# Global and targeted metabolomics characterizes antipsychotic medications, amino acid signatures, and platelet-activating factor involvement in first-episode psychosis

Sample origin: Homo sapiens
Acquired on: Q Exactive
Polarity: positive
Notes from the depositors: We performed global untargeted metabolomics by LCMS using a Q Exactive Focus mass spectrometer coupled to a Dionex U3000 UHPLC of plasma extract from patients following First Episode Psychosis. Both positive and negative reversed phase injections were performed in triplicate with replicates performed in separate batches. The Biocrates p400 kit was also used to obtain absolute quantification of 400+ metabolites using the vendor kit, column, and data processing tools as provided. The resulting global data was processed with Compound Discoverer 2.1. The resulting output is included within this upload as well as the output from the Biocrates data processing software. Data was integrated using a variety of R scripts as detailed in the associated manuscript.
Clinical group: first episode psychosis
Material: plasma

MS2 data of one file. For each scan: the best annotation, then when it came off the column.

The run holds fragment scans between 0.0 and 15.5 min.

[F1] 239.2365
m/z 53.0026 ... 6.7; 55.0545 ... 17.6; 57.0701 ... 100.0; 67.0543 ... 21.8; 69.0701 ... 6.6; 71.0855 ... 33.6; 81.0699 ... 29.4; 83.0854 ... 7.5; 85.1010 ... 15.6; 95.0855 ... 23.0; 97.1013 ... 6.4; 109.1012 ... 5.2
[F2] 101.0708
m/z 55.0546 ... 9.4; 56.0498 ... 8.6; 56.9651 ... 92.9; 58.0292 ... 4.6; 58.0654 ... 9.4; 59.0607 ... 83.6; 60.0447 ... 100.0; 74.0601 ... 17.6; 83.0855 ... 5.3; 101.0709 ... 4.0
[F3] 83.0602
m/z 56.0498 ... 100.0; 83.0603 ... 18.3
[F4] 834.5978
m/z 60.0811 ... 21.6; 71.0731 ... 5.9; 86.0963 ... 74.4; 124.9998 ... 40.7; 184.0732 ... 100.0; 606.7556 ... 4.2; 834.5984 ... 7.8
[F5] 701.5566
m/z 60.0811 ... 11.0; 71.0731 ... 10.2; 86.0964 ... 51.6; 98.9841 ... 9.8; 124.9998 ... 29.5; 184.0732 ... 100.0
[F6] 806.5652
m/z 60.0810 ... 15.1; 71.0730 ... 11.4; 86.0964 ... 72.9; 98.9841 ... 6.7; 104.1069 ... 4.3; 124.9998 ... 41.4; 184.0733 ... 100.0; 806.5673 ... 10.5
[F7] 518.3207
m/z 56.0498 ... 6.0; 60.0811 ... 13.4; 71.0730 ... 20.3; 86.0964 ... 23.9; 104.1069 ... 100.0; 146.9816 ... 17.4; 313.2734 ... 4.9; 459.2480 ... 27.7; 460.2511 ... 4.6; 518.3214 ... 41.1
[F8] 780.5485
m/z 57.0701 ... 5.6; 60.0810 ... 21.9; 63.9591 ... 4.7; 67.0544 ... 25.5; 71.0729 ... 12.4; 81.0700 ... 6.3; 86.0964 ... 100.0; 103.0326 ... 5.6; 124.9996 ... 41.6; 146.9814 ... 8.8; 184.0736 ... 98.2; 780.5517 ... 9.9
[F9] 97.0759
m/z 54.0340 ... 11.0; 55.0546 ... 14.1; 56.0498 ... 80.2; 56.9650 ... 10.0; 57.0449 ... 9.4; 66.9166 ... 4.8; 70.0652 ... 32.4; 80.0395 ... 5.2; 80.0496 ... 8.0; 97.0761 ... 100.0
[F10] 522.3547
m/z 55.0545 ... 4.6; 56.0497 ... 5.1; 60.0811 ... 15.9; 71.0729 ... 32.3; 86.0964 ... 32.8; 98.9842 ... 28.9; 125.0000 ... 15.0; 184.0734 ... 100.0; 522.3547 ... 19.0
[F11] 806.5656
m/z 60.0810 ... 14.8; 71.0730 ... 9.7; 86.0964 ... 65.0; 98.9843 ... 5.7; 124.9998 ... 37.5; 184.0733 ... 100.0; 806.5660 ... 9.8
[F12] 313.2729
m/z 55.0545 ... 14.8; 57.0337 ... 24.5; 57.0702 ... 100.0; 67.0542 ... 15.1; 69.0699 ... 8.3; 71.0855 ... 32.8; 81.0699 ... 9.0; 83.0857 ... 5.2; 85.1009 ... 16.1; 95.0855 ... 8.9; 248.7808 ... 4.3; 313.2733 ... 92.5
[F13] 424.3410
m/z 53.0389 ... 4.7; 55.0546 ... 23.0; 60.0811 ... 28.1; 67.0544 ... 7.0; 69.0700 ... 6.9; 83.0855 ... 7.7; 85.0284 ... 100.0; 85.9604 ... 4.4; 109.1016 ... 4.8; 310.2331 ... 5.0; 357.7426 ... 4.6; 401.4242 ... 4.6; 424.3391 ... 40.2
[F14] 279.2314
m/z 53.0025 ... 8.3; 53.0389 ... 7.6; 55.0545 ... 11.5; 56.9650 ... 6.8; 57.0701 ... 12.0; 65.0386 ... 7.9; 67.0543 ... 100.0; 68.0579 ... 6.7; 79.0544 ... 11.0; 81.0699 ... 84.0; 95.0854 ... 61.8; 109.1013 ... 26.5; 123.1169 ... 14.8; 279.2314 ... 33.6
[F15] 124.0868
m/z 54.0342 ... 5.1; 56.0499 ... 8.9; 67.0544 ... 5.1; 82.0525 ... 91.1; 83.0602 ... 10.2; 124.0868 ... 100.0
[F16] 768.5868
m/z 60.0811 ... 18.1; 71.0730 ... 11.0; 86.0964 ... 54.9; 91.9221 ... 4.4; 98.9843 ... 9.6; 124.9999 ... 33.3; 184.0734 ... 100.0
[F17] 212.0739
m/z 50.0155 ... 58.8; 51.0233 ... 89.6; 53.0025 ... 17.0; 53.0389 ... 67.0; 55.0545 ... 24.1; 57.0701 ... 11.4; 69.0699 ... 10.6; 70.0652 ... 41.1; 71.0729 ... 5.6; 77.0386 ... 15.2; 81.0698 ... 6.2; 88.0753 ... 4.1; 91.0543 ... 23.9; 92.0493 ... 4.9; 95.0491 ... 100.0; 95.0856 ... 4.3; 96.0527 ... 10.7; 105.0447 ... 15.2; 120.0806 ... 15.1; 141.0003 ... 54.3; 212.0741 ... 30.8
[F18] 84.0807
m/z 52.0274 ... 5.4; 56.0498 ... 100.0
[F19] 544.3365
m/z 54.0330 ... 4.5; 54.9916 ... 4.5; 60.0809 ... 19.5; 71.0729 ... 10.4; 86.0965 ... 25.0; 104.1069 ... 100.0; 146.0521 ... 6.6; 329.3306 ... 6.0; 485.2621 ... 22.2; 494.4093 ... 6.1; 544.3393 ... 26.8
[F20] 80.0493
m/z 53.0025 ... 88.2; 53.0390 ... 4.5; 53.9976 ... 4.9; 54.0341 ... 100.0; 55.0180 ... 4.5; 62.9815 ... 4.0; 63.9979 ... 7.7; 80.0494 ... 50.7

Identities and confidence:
F1 (239.2365): The ion is C16H31O+. Class: Fatty Acyls. Estimated probability 1.00. RT = 15.4 min.
Peaks: 109.1012 C8H13+ loss of C8H18O | 97.1013 C7H13+ loss of C9H18O | 95.0855 C7H11+ loss of C9H20O | 85.1010 C6H13+ loss of C10H18O | 83.0854 C6H11+ loss of C10H20O | 81.0699 C6H9+ loss of C10H22O | 71.0855 C5H11+ loss of C11H20O | 69.0701 C5H9+ loss of C11H22O | 67.0543 C5H7+ loss of C11H24O | 57.0701 C4H9+ loss of C12H22O | 55.0545 C4H7+ loss of C12H24O
F2 (101.0708): The ion is C4H9N2O+. Estimated probability 0.95. RT = 15.2 min.
Peaks: 101.0709 C4H9N2O+ (precursor) | 74.0601 C3H8NO+ loss of HCN | 60.0447 C2H6NO+ loss of C2H3N | 59.0607 C2H7N2+ loss of C2H2O | 58.0654 C3H8N+ loss of HNCO | 58.0292 C2H4NO+ loss of C2H5N | 56.0498 C3H6N+ loss of CH3NO
F3 (83.0602): C4H7N2+; most likely C4H6N2 as [M+H]+. No structure assigned. Class: Azoles. Estimated probability 0.98. RT = 15.4 min.
Peaks: 83.0603 C4H7N2+ (precursor) | 56.0498 C3H6N+ loss of HCN
Possible structures for C4H6N2 [M+H]+ (probability): Fomepizole, Cc1cn[nH]c1 0.25 | 1-Methylimidazole, Cn1ccnc1 0.09 | 4-methylimidazole, Cc1cnc[nH]1 0.05 | something else 0.61
F4 (834.5978): [M+H]+ of PC 40:6, C48H84NO8P (rule-based lipid annotation). Sum composition; the individual chains are not resolved. RT = 14.1 min.
Peaks: 834.5984 C48H85NO8P+ (precursor) | 184.0732 C5H15NO4P+ | 124.9998 C2H6O4P+ | 86.0963 C5H12N+ | 60.0811 C3H10N+
F5 (701.5566): [M+H]+ of SM 34:2;O2, C39H77N2O6P (rule-based lipid annotation). RT = 14.2 min.
Peaks: 184.0732 C5H15NO4P+ | 124.9998 C2H6O4P+ | 98.9841 H4O4P+ | 86.0964 C5H12N+ | 60.0811 C3H10N+
F6 (806.5652): [M+H]+ of PC 38:6, C46H80NO8P. RT = 14.5 min.
Peaks: 806.5673 C46H81NO8P+ (precursor) | 184.0733 C5H15NO4P+ | 124.9998 C2H6O4P+ | 104.1069 C5H14NO+ | 98.9841 H4O4P+ | 86.0964 C5H12N+ | 60.0810 C3H10N+
F7 (518.3207): LPC 16:0, C24H50NO7P, [M+Na]+ (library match). Branching and the place of the chain on the backbone are not determined. RT = 15.0 min.
Peaks: 518.3214 C24H50NNaO7P+ (precursor) | 459.2480 C21H41NaO7P+ loss of C3H9N | 313.2734 C19H37O3+ | 146.9816 C2H5NaO4P+ | 104.1069 C5H14NO+ | 86.0964 C5H12N+ | 60.0811 C3H10N+
F8 (780.5485): The ion is C44H79NO8P+. Class: Glycerophospholipids. Estimated probability 1.00. RT = 14.9 min.
Peaks: 780.5517 C44H79NO8P+ (precursor) | 184.0736 C5H15NO4P+ | 124.9996 C2H6O4P+ | 86.0964 C5H12N+ | 81.0700 C6H9+ | 67.0544 C5H7+ | 60.0810 C3H10N+ | 57.0701 C4H9+
F9 (97.0759): Ion formula probably C5H9N2+. RT = 15.3 min.
Peaks: 97.0761 C5H9N2+ (precursor) | 80.0496 C5H6N+ loss of NH3 | 70.0652 C4H8N+ loss of HCN | 57.0449 C2H5N2+ loss of C3H4 | 56.0498 C3H6N+ loss of C2H3N | 55.0546 C4H7+ loss of CH2N2 | 54.0340 C3H4N+ loss of C2H5N
F10 (522.3547): Level 3: LPC 18:1 | C26H52NO7P | [M+H]+. Double-bond position and branching are not determined. RT = 14.4 min.
Peaks: 522.3547 C26H53NO7P+ (precursor) | 184.0734 C5H15NO4P+ | 125.0000 C2H6O4P+ | 98.9842 H4O4P+ | 86.0964 C5H12N+ | 60.0811 C3H10N+ | 56.0497 C3H6N+ | 55.0545 C4H7+
F11 (806.5656): [M+H]+ of PC 38:6, C46H80NO8P. RT = 15.2 min.
Peaks: 806.5660 C46H81NO8P+ (precursor) | 184.0733 C5H15NO4P+ | 124.9998 C2H6O4P+ | 98.9843 H4O4P+ | 86.0964 C5H12N+ | 60.0810 C3H10N+
F12 (313.2729): The ion is C19H37O3+. Class: Glycerolipids. RT = 15.4 min.
Peaks: 313.2733 C19H37O3+ (precursor) | 95.0855 C7H11+ | 85.1009 C6H13+ | 83.0857 C6H11+ | 81.0699 C6H9+ | 71.0855 C5H11+ | 69.0699 C5H9+ | 67.0542 C5H7+ | 57.0702 C4H9+ | 57.0337 C3H5O+ | 55.0545 C4H7+
F13 (424.3410): The ion is C25H46NO4+. RT = 15.2 min.
Peaks: 424.3391 C25H46NO4+ (precursor) | 109.1016 C8H13+ | 85.0284 C4H5O2+ | 83.0855 C6H11+ | 69.0700 C5H9+ | 67.0544 C5H7+ | 60.0811 C3H10N+ | 55.0546 C4H7+ | 53.0389 C4H5+
F14 (279.2314): The ion is C18H31O2+. Estimated probability 1.00. RT = 14.5 min.
Peaks: 279.2314 C18H31O2+ (precursor) | 123.1169 C9H15+ loss of C9H16O2 | 109.1013 C8H13+ loss of C10H18O2 | 95.0854 C7H11+ loss of C11H20O2 | 81.0699 C6H9+ loss of C12H22O2 | 79.0544 C6H7+ | 67.0543 C5H7+ | 65.0386 C5H5+ | 57.0701 C4H9+ | 55.0545 C4H7+ | 53.0389 C4H5+ | 53.0025 C3HO+
F15 (124.0868): C6H10N3+; most likely C6H9N3 as [M+H]+. No structure assigned. Estimated probability 0.97. RT = 15.0 min.
Peaks: 124.0868 C6H10N3+ (precursor) | 83.0602 C4H7N2+ loss of C2H3N | 67.0544 C5H7+ loss of CH3N3 | 56.0499 C3H6N+ loss of C3H4N2 | 54.0342 C3H4N+ loss of C3H6N2
Possible structures for C6H9N3 [M+H]+ (probability): Ampyzine, CN(C)c1cnccn1 0.26 | N-(5-methylpyrazol-1-yl)ethanimine, CC=Nn1nccc1C 0.05 | 2-(1H-imidazol-2-yl)-N-methylethanimine, CN=CCc1ncc[nH]1 0.03 | something else 0.66
F16 (768.5868): ether phosphatidylcholine; PC O-36:4; C44H82NO7P; [M+H]+. Sum composition; the individual chains are not resolved. RT = 14.4 min.
Peaks: 184.0734 C5H15NO4P+ | 124.9999 C2H6O4P+ | 98.9843 H4O4P+ | 86.0964 C5H12N+ | 60.0811 C3H10N+
F17 (212.0739): Ion formula probably C10H14NO2S+. RT = 15.0 min.
Peaks: 212.0741 C10H14NO2S+ (precursor) | 141.0003 C6H5O2S+ loss of C4H9N | 120.0806 C8H10N+ loss of C2H4O2S | 95.0856 C7H11+ loss of C3H3NO2S | 95.0491 C6H7O+ loss of C4H7NOS | 92.0493 C6H6N+ loss of C4H8O2S | 91.0543 C7H7+ loss of C3H7NO2S | 88.0753 C4H10NO+ loss of C6H4OS | 81.0698 C6H9+ loss of C4H5NO2S | 77.0386 C6H5+ loss of C4H9NO2S | 70.0652 C4H8N+ loss of C6H6O2S | 69.0699 C5H9+ loss of C5H5NO2S | 57.0701 C4H9+ loss of C6H5NO2S | 55.0545 C4H7+ loss of C6H7NO2S | 53.0389 C4H5+ loss of C6H9NO2S | 53.0025 C3HO+ loss of C7H13NOS | 51.0233 C4H3+ loss of C6H11NO2S | 50.0155 C4H2+•
Possible structures for C10H13NO2S [M+H]+ (probability): 1-(benzenesulfonyl)pyrrolidine, O=S(=O)(c1ccccc1)N1CCCC1 0.44 | something else 0.56
F18 (84.0807): The ion is C5H10N+. Possibly formed in the source. RT = 15.1 min.
Peaks: 56.0498 C3H6N+ loss of C2H4
F19 (544.3365): C26H52NNaO7P+; most likely C26H52NO7P as [M+Na]+. No structure assigned. RT = 15.2 min.
Peaks: 544.3393 C26H52NNaO7P+ (precursor) | 485.2621 C23H43NaO7P+ loss of C3H9N | 104.1069 C5H14NO+ | 86.0965 C5H12N+ | 60.0809 C3H10N+ | 54.0330 C3H4N+
F20 (80.0493): The ion is C5H6N+. RT = 14.5 min.
Peaks: 80.0494 C5H6N+ (precursor) | 54.0341 C3H4N+ loss of C2H2 | 53.0390 C4H5+ loss of HCN
